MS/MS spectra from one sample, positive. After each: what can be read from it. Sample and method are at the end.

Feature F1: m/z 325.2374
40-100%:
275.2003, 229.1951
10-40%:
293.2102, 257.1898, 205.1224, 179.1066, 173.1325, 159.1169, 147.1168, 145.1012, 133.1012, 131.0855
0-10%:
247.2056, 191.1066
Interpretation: C19H33O4+; most likely C19H32O4 as [M+H]+. No structure assigned. Retention time: 9.4 min.
Annotated peaks: 293.2102 C18H29O3+ (CH4O lost); 275.2003 C18H27O2+ (CH6O2 lost); 257.1898 C18H25O+ (CH8O3 lost); 247.2056 C17H27O+ (C2H6O3 lost); 229.1951 C17H25+ (C2H8O4 lost); 179.1066 C11H15O2+ (C8H18O2 lost); 173.1325 C13H17+ (C6H16O4 lost); 159.1169 C12H15+ (C7H18O4 lost); 147.1168 C11H15+ (C8H18O4 lost); 145.1012 C11H13+ (C8H20O4 lost); 133.1012 C10H13+ (C9H20O4 lost); 131.0855 C10H11+ (C9H22O4 lost)

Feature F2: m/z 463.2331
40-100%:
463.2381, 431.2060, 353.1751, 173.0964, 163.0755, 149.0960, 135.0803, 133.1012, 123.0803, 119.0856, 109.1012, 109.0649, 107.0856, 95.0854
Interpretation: Not annotated. Retention time: 9.4 min.

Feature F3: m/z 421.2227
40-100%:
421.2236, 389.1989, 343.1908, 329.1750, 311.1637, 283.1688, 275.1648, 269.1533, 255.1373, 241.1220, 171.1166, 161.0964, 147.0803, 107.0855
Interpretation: Ion formula C23H33O7+; adduct and structure open. Retention time: 9.4 min.
Annotated peaks: 421.2236 C23H33O7+ precursor; 343.1908 C21H27O4+ (C2H6O3 lost); 329.1750 C20H25O4+ (C3H8O3 lost); 311.1637 C20H23O3+ (C3H10O4 lost); 283.1688 C19H23O2+ (C4H10O5 lost); 275.1648 C17H23O3+ (C6H10O4 lost); 269.1533 C18H21O2+ (C5H12O5 lost); 255.1373 C17H19O2+ (C6H14O5 lost); 241.1220 C16H17O2+ (C7H16O5 lost); 171.1166 C13H15+; 161.0964 C11H13O+; 147.0803 C10H11O+; 107.0855 C8H11+

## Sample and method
Source given for the study: environmental samples
Acquired on: Q Exactive
Preparation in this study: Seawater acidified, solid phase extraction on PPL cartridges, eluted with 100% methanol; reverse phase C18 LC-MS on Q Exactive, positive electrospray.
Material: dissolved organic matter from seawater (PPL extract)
Extract: solid phase extraction (PPL), methanol
Method: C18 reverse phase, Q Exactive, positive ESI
Data set: Lab ETNP 2017 and 2018
